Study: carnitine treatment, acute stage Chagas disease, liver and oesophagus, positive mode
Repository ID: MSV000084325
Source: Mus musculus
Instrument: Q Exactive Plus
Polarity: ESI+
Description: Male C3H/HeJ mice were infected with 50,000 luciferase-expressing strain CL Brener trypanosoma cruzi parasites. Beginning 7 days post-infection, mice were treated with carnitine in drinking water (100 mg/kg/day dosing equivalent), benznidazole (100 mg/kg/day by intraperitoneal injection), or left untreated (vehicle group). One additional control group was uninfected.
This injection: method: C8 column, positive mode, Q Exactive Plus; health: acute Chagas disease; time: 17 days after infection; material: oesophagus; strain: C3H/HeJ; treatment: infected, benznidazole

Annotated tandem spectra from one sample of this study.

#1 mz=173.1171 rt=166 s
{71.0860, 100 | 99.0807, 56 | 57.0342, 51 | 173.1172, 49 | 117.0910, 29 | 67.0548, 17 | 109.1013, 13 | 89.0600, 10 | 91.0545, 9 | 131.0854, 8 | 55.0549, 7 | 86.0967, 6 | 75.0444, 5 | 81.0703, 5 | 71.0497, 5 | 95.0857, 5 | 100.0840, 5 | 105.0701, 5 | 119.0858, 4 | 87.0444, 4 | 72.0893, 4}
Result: The ion is C9H17O3+.
Assigned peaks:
  55.0549 = C4H7+
  57.0342 = C3H5O+
  67.0548 = C5H7+
  71.0497 = C4H7O+
  71.0860 = C5H11+
  75.0444 = C3H7O2+ (loss of C6H10O)
  81.0703 = C6H9+ (loss of C3H8O3)
  87.0444 = C4H7O2+ (loss of C5H10O)
  89.0600 = C4H9O2+ (loss of C5H8O)
  91.0545 = C7H7+ (loss of C2H10O3)
  95.0857 = C7H11+ (loss of C2H6O3)
  99.0807 = C6H11O+ (loss of C3H6O2)
  105.0701 = C8H9+ (loss of CH8O3)
  109.1013 = C8H13+ (loss of CH2O2 + H2O)
  117.0910 = C6H13O2+ (loss of C3H4O)
  119.0858 = C9H11+ (loss of 3 H2O)
  173.1172 = precursor
Possible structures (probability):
  [(2R)-2,3-dihydroxypropyl] hexanoate, CCCCCC(=O)OCC(O)CO as [M+H-H2O]+ (0.08)
  oxiran-2-ylmethyl hexanoate, CCCCCC(=O)OCC1CO1 as [M+H]+ (0.03)
  not listed (0.89)

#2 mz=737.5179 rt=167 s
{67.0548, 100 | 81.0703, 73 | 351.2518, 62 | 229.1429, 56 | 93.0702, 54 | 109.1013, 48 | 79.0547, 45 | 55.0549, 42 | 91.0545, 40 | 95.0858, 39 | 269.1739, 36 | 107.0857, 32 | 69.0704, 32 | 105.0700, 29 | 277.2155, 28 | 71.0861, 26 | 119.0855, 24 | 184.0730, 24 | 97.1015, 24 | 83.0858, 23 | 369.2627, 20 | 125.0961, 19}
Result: The ion is C42H73O10+.
Assigned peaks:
  55.0549 = C4H7+
  67.0548 = C5H7+
  69.0704 = C5H9+
  71.0861 = C5H11+
  79.0547 = C6H7+
  81.0703 = C6H9+
  83.0858 = C6H11+
  91.0545 = C7H7+
  93.0702 = C7H9+
  95.0858 = C7H11+
  97.1015 = C7H13+
  105.0700 = C8H9+
  107.0857 = C8H11+
  109.1013 = C8H13+
  119.0855 = C9H11+
  125.0961 = C8H13O+
  184.0730 = C9H12O4+•
  229.1429 = C12H21O4+
  277.2155 = C18H29O2+
  369.2627 = C21H37O5+

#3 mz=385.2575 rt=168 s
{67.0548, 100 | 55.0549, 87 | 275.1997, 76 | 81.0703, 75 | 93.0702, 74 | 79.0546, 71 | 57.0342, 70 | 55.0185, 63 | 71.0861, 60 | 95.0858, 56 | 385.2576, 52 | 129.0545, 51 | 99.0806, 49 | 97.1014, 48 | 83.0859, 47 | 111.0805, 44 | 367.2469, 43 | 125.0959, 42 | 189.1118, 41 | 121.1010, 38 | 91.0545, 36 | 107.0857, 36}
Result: The ion is C21H37O6+.
Assigned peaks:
  55.0185 = C3H3O+
  55.0549 = C4H7+
  57.0342 = C3H5O+
  67.0548 = C5H7+
  71.0861 = C5H11+
  79.0546 = C6H7+
  81.0703 = C6H9+
  83.0859 = C6H11+
  91.0545 = C7H7+
  93.0702 = C7H9+
  95.0858 = C7H11+
  97.1014 = C7H13+
  99.0806 = C6H11O+
  107.0857 = C8H11+
  111.0805 = C7H11O+
  125.0959 = C8H13O+
  129.0545 = C6H9O3+
  189.1118 = C9H17O4+
  367.2469 = C21H35O5+ (loss of H2O)
  385.2576 = precursor

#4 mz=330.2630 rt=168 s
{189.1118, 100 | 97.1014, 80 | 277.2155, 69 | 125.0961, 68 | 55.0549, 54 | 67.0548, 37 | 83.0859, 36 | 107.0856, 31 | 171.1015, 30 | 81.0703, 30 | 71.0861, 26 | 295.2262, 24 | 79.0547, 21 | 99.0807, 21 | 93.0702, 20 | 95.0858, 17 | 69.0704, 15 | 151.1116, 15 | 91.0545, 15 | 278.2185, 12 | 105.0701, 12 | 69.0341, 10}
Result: The ion is C18H36NO4+. Class: Fatty Acyls.
Assigned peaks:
  55.0549 = C4H7+
  67.0548 = C5H7+
  69.0341 = C4H5O+
  69.0704 = C5H9+
  71.0861 = C5H11+
  79.0547 = C6H7+
  81.0703 = C6H9+
  83.0859 = C6H11+
  91.0545 = C7H7+
  93.0702 = C7H9+
  95.0858 = C7H11+
  97.1014 = C7H13+
  99.0807 = C6H11O+
  105.0701 = C8H9+
  107.0856 = C8H11+
  125.0961 = C8H13O+
  151.1116 = C10H15O+
  171.1015 = C9H15O3+
  189.1118 = C9H17O4+
  277.2155 = C18H29O2+ (loss of 2 H2O + NH3)
  295.2262 = C18H31O3+ (loss of H2O + NH3)

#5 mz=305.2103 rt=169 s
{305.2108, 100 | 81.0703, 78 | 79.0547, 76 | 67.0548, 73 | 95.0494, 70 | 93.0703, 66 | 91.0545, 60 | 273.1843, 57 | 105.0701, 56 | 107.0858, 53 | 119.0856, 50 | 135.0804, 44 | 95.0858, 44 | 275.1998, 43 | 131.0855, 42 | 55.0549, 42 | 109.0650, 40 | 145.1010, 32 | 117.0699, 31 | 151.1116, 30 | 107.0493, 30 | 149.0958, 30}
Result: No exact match. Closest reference: FA 18:3;O2 ([M+H-H2O]+ 293.2111), shifted by +12.0000 (+C). Ion formula C19H29O3+. Treat the relationship as a lead only.
Assigned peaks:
  55.0549 = C4H7+
  67.0548 = C5H7+
  79.0547 = C6H7+
  81.0703 = C6H9+
  91.0545 = C7H7+
  93.0703 = C7H9+
  95.0494 = C6H7O+
  95.0858 = C7H11+
  105.0701 = C8H9+
  107.0493 = C7H7O+
  107.0858 = C8H11+
  109.0650 = C7H9O+
  117.0699 = C9H9+
  119.0856 = C9H11+
  131.0855 = C10H11+
  135.0804 = C9H11O+
  145.1010 = C11H13+
  149.0958 = C10H13O+
  151.1116 = C10H15O+
  275.1998 = C18H27O2+ (loss of CH2O)
  305.2108 = precursor

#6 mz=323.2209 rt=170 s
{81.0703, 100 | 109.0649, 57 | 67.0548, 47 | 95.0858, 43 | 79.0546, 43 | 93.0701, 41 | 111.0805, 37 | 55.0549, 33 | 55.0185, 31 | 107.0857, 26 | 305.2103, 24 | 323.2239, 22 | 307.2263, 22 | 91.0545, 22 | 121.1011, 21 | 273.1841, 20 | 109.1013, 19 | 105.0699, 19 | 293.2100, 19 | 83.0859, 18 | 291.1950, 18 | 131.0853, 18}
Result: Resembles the [M+H-H2O]+ spectrum of FA 18:3;O2 (m/z 293.2111); the precursor differs by +CH2O. Ion formula C19H31O4+. The formula is firmer than the structure.
Assigned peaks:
  55.0185 = C3H3O+
  55.0549 = C4H7+
  67.0548 = C5H7+
  79.0546 = C6H7+
  81.0703 = C6H9+
  83.0859 = C6H11+
  91.0545 = C7H7+
  93.0701 = C7H9+
  95.0858 = C7H11+
  105.0699 = C8H9+
  107.0857 = C8H11+
  109.0649 = C7H9O+
  109.1013 = C8H13+
  111.0805 = C7H11O+
  131.0853 = C10H11+
  305.2103 = C19H29O3+ (loss of H2O)
  323.2239 = precursor

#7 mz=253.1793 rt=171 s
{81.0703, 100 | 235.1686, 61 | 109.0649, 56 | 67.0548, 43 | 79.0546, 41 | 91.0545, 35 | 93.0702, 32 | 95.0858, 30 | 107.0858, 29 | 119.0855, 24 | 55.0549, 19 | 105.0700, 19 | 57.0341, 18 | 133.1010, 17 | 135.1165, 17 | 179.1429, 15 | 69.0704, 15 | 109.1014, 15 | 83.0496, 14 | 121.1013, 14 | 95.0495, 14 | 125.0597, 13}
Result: The ion is C15H25O3+.
Assigned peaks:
  55.0549 = C4H7+
  57.0341 = C3H5O+
  67.0548 = C5H7+
  69.0704 = C5H9+
  79.0546 = C6H7+
  81.0703 = C6H9+
  83.0496 = C5H7O+
  91.0545 = C7H7+
  93.0702 = C7H9+
  95.0495 = C6H7O+
  95.0858 = C7H11+
  105.0700 = C8H9+
  107.0858 = C8H11+
  109.0649 = C7H9O+
  109.1014 = C8H13+
  119.0855 = C9H11+
  125.0597 = C7H9O2+
  133.1010 = C10H13+
  135.1165 = C10H15+
  179.1429 = C12H19O+ (loss of C3H6O2)

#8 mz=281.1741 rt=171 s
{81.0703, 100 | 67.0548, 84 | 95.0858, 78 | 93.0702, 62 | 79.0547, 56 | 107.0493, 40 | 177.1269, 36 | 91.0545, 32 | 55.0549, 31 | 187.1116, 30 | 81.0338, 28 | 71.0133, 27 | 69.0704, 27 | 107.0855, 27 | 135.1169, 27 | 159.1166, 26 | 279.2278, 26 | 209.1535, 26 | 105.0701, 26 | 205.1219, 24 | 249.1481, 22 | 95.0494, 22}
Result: The ion is C16H25O4+.
Assigned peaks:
  55.0549 = C4H7+
  67.0548 = C5H7+
  69.0704 = C5H9+
  71.0133 = C3H3O2+
  79.0547 = C6H7+
  81.0338 = C5H5O+
  81.0703 = C6H9+
  91.0545 = C7H7+
  93.0702 = C7H9+
  95.0494 = C6H7O+
  95.0858 = C7H11+
  105.0701 = C8H9+
  107.0493 = C7H7O+
  107.0855 = C8H11+
  135.1169 = C10H15+
  159.1166 = C12H15+
  177.1269 = C12H17O+
  187.1116 = C13H15O+ (loss of C3H10O3)
  205.1219 = C13H17O2+ (loss of C3H8O2)
  209.1535 = C13H21O2+ (loss of C3H4O2)
  249.1481 = C15H21O3+ (loss of CH4O)
Possible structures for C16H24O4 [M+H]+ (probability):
  CC1CCCC=CC2CC(O)CC2C(O)C=CC(=O)O1 (0.14)
  C#CCCCCCCCCC1C(=O)OC(C)(C)OC1=O (in silico) (0.03)
  not listed (0.83)

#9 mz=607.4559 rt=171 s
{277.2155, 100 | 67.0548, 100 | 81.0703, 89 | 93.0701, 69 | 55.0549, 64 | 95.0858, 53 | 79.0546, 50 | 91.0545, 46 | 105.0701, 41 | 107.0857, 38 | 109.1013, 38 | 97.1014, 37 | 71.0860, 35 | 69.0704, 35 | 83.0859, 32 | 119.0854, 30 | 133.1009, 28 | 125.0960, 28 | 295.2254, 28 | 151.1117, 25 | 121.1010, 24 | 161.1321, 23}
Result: The ion is C36H63O7+. This ion alone may not settle the call.
Assigned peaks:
  55.0549 = C4H7+
  67.0548 = C5H7+
  69.0704 = C5H9+
  71.0860 = C5H11+
  79.0546 = C6H7+
  81.0703 = C6H9+
  83.0859 = C6H11+
  91.0545 = C7H7+
  93.0701 = C7H9+
  95.0858 = C7H11+
  97.1014 = C7H13+
  105.0701 = C8H9+
  107.0857 = C8H11+
  109.1013 = C8H13+
  119.0854 = C9H11+
  125.0960 = C8H13O+
  133.1009 = C10H13+
  151.1117 = C10H15O+
  161.1321 = C12H17+
  277.2155 = C18H29O2+

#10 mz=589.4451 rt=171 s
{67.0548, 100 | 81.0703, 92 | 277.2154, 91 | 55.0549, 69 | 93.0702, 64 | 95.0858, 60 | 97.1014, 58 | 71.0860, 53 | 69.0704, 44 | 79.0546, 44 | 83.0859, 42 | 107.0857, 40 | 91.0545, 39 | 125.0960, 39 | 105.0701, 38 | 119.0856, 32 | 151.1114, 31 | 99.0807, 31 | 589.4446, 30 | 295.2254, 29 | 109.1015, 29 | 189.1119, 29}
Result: The ion is C36H61O6+.
Assigned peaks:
  55.0549 = C4H7+
  67.0548 = C5H7+
  69.0704 = C5H9+
  71.0860 = C5H11+
  79.0546 = C6H7+
  81.0703 = C6H9+
  83.0859 = C6H11+
  91.0545 = C7H7+
  93.0702 = C7H9+
  95.0858 = C7H11+
  97.1014 = C7H13+
  99.0807 = C6H11O+
  105.0701 = C8H9+
  107.0857 = C8H11+
  109.1015 = C8H13+
  119.0856 = C9H11+
  125.0960 = C8H13O+
  151.1114 = C10H15O+
  189.1119 = C9H17O4+
  589.4446 = precursor

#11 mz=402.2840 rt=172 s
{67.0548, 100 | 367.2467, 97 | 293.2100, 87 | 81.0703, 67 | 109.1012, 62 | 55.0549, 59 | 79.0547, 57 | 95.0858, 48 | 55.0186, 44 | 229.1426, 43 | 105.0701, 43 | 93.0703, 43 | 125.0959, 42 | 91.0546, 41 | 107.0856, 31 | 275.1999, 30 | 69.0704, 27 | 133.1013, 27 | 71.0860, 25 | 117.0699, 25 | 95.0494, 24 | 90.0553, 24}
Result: The ion is C21H40NO6+.
Assigned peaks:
  55.0186 = C3H3O+
  55.0549 = C4H7+
  67.0548 = C5H7+
  69.0704 = C5H9+
  71.0860 = C5H11+
  79.0547 = C6H7+
  81.0703 = C6H9+
  91.0546 = C7H7+
  93.0703 = C7H9+
  95.0494 = C6H7O+
  95.0858 = C7H11+
  105.0701 = C8H9+
  107.0856 = C8H11+
  109.1012 = C8H13+
  117.0699 = C9H9+
  125.0959 = C8H13O+
  133.1013 = C10H13+
  275.1999 = C18H27O2+

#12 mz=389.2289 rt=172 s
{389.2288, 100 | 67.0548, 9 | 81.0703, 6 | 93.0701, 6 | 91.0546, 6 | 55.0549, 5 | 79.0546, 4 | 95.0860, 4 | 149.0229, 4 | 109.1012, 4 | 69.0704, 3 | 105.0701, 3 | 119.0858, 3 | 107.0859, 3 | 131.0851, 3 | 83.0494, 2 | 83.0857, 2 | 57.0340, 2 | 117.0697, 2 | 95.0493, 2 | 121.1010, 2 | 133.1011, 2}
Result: Likely formula C21H34O5 ([M+Na]+, ion C21H34NaO5+).
Assigned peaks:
  55.0549 = C4H7+
  57.0340 = C3H5O+
  67.0548 = C5H7+
  69.0704 = C5H9+
  79.0546 = C6H7+
  81.0703 = C6H9+
  83.0494 = C5H7O+
  83.0857 = C6H11+
  91.0546 = C7H7+
  93.0701 = C7H9+
  95.0493 = C6H7O+
  95.0860 = C7H11+
  105.0701 = C8H9+
  107.0859 = C8H11+
  109.1012 = C8H13+
  117.0697 = C9H9+
  119.0858 = C9H11+
  131.0851 = C10H11+
  133.1011 = C10H13+
  149.0229 = C8H5O3+
  389.2288 = precursor

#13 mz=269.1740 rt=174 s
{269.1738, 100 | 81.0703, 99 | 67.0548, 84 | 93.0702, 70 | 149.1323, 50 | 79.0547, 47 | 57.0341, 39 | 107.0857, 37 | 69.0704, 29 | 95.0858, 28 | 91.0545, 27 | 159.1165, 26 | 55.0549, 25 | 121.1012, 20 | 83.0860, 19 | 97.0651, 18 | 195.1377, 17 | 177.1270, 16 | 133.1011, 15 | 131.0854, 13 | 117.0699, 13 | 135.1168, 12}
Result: The ion is C15H25O4+.
Assigned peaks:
  55.0549 = C4H7+
  57.0341 = C3H5O+
  67.0548 = C5H7+
  69.0704 = C5H9+
  79.0547 = C6H7+
  81.0703 = C6H9+
  83.0860 = C6H11+
  91.0545 = C7H7+
  93.0702 = C7H9+
  95.0858 = C7H11+
  97.0651 = C6H9O+
  107.0857 = C8H11+
  117.0699 = C9H9+
  131.0854 = C10H11+
  133.1011 = C10H13+
  135.1168 = C10H15+
  149.1323 = C11H17+
  159.1165 = C12H15+
  177.1270 = C12H17O+ (loss of C3H8O3)
  195.1377 = C12H19O2+ (loss of C3H6O2)
  269.1738 = precursor

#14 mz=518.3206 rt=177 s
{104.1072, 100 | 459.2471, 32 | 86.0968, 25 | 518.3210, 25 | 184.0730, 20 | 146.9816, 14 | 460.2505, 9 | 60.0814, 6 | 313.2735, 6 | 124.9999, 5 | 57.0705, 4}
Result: C24H50NO7P, seen as [M+Na]+: LPC 16:0. The spectrum gives chain length, not branching or attachment site. Belongs to lysophosphatidylcholine.
Assigned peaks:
  57.0705 = C4H9+
  60.0814 = C3H10N+
  86.0968 = C5H12N+
  104.1072 = C5H14NO+
  146.9816 = C2H5NaO4P+
  313.2735 = C19H37O3+
  459.2471 = C21H41NaO7P+ (loss of C3H9N)
  518.3210 = precursor

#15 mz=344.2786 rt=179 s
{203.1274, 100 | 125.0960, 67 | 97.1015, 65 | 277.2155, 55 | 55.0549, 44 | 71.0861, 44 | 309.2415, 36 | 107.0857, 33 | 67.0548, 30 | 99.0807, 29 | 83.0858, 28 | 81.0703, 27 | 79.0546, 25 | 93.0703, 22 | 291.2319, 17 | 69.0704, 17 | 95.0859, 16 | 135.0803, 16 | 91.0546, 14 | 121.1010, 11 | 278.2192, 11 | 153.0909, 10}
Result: The ion is C19H38NO4+. Class: Fatty Acyls.
Assigned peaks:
  55.0549 = C4H7+
  67.0548 = C5H7+
  69.0704 = C5H9+
  71.0861 = C5H11+
  79.0546 = C6H7+
  81.0703 = C6H9+
  83.0858 = C6H11+
  91.0546 = C7H7+
  93.0703 = C7H9+
  95.0859 = C7H11+
  97.1015 = C7H13+
  99.0807 = C6H11O+
  107.0857 = C8H11+
  125.0960 = C8H13O+
  135.0803 = C9H11O+
  153.0909 = C9H13O2+
  203.1274 = C10H19O4+
  277.2155 = C18H29O2+ (loss of CH9NO2)
  291.2319 = C19H31O2+ (loss of 2 H2O + NH3)

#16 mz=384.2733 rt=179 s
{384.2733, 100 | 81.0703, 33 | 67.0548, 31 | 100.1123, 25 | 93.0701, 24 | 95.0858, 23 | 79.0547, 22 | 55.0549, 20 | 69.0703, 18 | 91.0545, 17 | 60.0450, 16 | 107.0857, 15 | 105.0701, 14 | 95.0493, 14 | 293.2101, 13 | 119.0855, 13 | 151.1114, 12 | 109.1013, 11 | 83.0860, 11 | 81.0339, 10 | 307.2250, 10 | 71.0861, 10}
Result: The ion is C21H38NO5+.
Assigned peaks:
  55.0549 = C4H7+
  67.0548 = C5H7+
  69.0703 = C5H9+
  71.0861 = C5H11+
  79.0547 = C6H7+
  81.0339 = C5H5O+
  81.0703 = C6H9+
  83.0860 = C6H11+
  91.0545 = C7H7+
  93.0701 = C7H9+
  95.0493 = C6H7O+
  95.0858 = C7H11+
  105.0701 = C8H9+
  107.0857 = C8H11+
  109.1013 = C8H13+
  119.0855 = C9H11+
  151.1114 = C10H15O+
  384.2733 = precursor

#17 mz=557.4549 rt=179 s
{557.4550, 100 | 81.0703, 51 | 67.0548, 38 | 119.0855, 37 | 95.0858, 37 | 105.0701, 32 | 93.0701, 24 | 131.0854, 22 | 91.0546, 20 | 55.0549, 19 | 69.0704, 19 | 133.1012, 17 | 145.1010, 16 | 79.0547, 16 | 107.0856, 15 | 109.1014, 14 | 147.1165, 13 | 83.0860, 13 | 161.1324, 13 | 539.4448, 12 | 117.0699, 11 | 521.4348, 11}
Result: The ion is C36H61O4+.
Assigned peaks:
  55.0549 = C4H7+
  67.0548 = C5H7+
  69.0704 = C5H9+
  79.0547 = C6H7+
  81.0703 = C6H9+
  83.0860 = C6H11+
  91.0546 = C7H7+
  93.0701 = C7H9+
  95.0858 = C7H11+
  105.0701 = C8H9+
  107.0856 = C8H11+
  109.1014 = C8H13+
  117.0699 = C9H9+
  119.0855 = C9H11+
  131.0854 = C10H11+
  133.1012 = C10H13+
  145.1010 = C11H13+
  147.1165 = C11H15+
  161.1324 = C12H17+
  521.4348 = C36H57O2+ (loss of 2 H2O)
  539.4448 = C36H59O3+ (loss of H2O)
  557.4550 = precursor

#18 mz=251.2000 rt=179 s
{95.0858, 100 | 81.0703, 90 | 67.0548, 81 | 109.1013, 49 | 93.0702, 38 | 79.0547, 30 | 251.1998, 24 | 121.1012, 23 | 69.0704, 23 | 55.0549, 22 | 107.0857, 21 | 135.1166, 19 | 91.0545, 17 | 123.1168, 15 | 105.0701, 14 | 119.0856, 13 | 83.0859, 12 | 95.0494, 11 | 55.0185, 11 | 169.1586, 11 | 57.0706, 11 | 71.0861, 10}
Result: The ion is C16H27O2+.
Assigned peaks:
  55.0185 = C3H3O+
  55.0549 = C4H7+
  57.0706 = C4H9+
  67.0548 = C5H7+
  69.0704 = C5H9+
  71.0861 = C5H11+
  79.0547 = C6H7+
  81.0703 = C6H9+
  83.0859 = C6H11+
  91.0545 = C7H7+
  93.0702 = C7H9+
  95.0494 = C6H7O+
  95.0858 = C7H11+
  105.0701 = C8H9+
  107.0857 = C8H11+
  109.1013 = C8H13+
  119.0856 = C9H11+
  123.1168 = C9H15+
  135.1166 = C10H15+
  169.1586 = C11H21O+ (loss of C5H6O)
  251.1998 = precursor

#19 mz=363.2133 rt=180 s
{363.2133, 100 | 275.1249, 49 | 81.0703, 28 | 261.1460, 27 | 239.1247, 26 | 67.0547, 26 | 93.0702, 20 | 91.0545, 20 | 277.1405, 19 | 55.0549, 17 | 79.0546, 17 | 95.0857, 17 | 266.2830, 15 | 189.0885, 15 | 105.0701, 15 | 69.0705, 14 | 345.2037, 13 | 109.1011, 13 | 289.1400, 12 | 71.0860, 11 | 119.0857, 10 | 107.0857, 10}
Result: Likely formula C19H32O5 ([M+Na]+, ion C19H32NaO5+).
Assigned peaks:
  55.0549 = C4H7+
  67.0547 = C5H7+
  69.0705 = C5H9+
  71.0860 = C5H11+
  79.0546 = C6H7+
  81.0703 = C6H9+
  91.0545 = C7H7+
  93.0702 = C7H9+
  95.0857 = C7H11+
  105.0701 = C8H9+
  107.0857 = C8H11+
  109.1011 = C8H13+
  119.0857 = C9H11+
  189.0885 = C10H14NaO2+
  261.1460 = C14H22NaO3+
  275.1249 = C14H20NaO4+ (loss of C5H12O)
  277.1405 = C14H22NaO4+ (loss of C5H10O)
  345.2037 = C19H30NaO4+ (loss of H2O)
  363.2133 = precursor

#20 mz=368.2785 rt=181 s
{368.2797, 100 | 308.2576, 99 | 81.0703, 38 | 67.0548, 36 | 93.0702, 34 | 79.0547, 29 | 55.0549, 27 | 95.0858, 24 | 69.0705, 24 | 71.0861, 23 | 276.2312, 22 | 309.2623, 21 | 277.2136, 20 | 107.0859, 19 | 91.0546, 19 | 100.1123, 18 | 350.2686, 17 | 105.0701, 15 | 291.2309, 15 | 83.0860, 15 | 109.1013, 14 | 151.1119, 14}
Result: The ion is C21H38NO4+.
Assigned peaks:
  55.0549 = C4H7+
  67.0548 = C5H7+
  69.0705 = C5H9+
  71.0861 = C5H11+
  79.0547 = C6H7+
  81.0703 = C6H9+
  83.0860 = C6H11+
  91.0546 = C7H7+
  93.0702 = C7H9+
  95.0858 = C7H11+
  100.1123 = C6H14N+
  105.0701 = C8H9+
  107.0859 = C8H11+
  109.1013 = C8H13+
  151.1119 = C10H15O+
  308.2576 = C19H34NO2+ (loss of C2H4O2)
  350.2686 = C21H36NO3+ (loss of H2O)
  368.2797 = precursor

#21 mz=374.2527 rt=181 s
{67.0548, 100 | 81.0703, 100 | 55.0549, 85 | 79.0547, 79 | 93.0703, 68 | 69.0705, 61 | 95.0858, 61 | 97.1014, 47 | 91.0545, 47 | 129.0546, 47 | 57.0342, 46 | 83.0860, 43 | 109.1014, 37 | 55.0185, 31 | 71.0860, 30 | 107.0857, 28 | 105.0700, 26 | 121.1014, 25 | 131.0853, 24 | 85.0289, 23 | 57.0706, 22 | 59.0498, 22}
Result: Likely formula C19H32O6 ([M+NH4]+, ion C19H36NO6+).
Assigned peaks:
  55.0185 = C3H3O+
  55.0549 = C4H7+
  57.0342 = C3H5O+
  57.0706 = C4H9+
  59.0498 = C3H7O+
  67.0548 = C5H7+
  69.0705 = C5H9+
  71.0860 = C5H11+
  79.0547 = C6H7+
  81.0703 = C6H9+
  83.0860 = C6H11+
  85.0289 = C4H5O2+
  91.0545 = C7H7+
  93.0703 = C7H9+
  95.0858 = C7H11+
  97.1014 = C7H13+
  105.0700 = C8H9+
  107.0857 = C8H11+
  109.1014 = C8H13+
  129.0546 = C6H9O3+
  131.0853 = C10H11+

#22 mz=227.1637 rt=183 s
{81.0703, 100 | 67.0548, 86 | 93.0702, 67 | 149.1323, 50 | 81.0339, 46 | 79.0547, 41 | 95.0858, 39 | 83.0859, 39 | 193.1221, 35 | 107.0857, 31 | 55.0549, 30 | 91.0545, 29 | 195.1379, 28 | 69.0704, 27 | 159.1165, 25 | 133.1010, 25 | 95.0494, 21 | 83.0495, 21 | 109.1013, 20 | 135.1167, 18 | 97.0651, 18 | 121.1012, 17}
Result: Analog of FA 18:3;O; mass difference -68.0626, -C5H8. Likely C13H22O3, observed as [M+H]+. Treat the relationship as a lead only.
Assigned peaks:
  55.0549 = C4H7+
  67.0548 = C5H7+
  69.0704 = C5H9+
  79.0547 = C6H7+
  81.0339 = C5H5O+
  81.0703 = C6H9+
  83.0495 = C5H7O+
  83.0859 = C6H11+
  91.0545 = C7H7+
  93.0702 = C7H9+
  95.0494 = C6H7O+
  95.0858 = C7H11+
  97.0651 = C6H9O+
  107.0857 = C8H11+
  109.1013 = C8H13+
  133.1010 = C10H13+ (loss of C3H10O3)
  135.1167 = C10H15+ (loss of C3H8O3)
  149.1323 = C11H17+ (loss of C2H6O3)

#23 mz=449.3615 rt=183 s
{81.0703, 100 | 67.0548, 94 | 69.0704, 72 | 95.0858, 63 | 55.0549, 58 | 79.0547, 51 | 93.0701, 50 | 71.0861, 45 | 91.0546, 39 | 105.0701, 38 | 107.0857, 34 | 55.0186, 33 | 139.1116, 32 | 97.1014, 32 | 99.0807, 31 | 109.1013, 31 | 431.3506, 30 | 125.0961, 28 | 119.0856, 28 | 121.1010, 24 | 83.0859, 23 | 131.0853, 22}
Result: Ion formula probably C28H49O4+.
Assigned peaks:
  55.0186 = C3H3O+
  55.0549 = C4H7+
  67.0548 = C5H7+
  69.0704 = C5H9+
  71.0861 = C5H11+
  79.0547 = C6H7+
  81.0703 = C6H9+
  83.0859 = C6H11+
  91.0546 = C7H7+
  93.0701 = C7H9+
  95.0858 = C7H11+
  97.1014 = C7H13+
  99.0807 = C6H11O+
  105.0701 = C8H9+
  107.0857 = C8H11+
  109.1013 = C8H13+
  119.0856 = C9H11+
  125.0961 = C8H13O+
  131.0853 = C10H11+
  139.1116 = C9H15O+

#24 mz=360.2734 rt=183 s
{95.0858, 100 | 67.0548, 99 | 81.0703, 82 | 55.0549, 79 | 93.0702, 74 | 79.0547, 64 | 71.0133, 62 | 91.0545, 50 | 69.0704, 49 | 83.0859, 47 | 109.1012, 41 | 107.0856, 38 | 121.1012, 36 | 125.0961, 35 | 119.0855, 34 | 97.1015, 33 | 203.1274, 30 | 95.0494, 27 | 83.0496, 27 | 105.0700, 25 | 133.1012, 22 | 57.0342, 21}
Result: The ion is C19H38NO5+.
Assigned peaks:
  55.0549 = C4H7+
  57.0342 = C3H5O+
  67.0548 = C5H7+
  69.0704 = C5H9+
  71.0133 = C3H3O2+
  79.0547 = C6H7+
  81.0703 = C6H9+
  83.0496 = C5H7O+
  83.0859 = C6H11+
  91.0545 = C7H7+
  93.0702 = C7H9+
  95.0494 = C6H7O+
  95.0858 = C7H11+
  97.1015 = C7H13+
  105.0700 = C8H9+
  107.0856 = C8H11+
  109.1012 = C8H13+
  119.0855 = C9H11+
  125.0961 = C8H13O+
  133.1012 = C10H13+
  203.1274 = C10H19O4+

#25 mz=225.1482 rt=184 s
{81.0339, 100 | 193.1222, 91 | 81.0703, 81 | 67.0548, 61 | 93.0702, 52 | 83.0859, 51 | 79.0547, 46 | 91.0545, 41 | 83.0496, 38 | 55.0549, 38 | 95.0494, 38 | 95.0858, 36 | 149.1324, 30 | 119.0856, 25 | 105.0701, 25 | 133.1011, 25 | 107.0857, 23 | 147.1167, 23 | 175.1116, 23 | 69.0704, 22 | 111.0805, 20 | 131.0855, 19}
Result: The ion is C13H21O3+. Class: Fatty Acyls.
Assigned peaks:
  55.0549 = C4H7+
  67.0548 = C5H7+
  69.0704 = C5H9+
  79.0547 = C6H7+
  81.0339 = C5H5O+
  81.0703 = C6H9+
  83.0496 = C5H7O+
  83.0859 = C6H11+
  91.0545 = C7H7+
  93.0702 = C7H9+
  95.0494 = C6H7O+
  95.0858 = C7H11+
  105.0701 = C8H9+
  107.0857 = C8H11+
  111.0805 = C7H11O+
  119.0856 = C9H11+
  131.0855 = C10H11+ (loss of C3H10O3)
  133.1011 = C10H13+ (loss of C3H8O3)
  147.1167 = C11H15+ (loss of C2H6O3)
  149.1324 = C11H17+ (loss of C2H4O3)
  175.1116 = C12H15O+ (loss of CH6O2)
  193.1222 = C12H17O2+ (loss of CH4O)
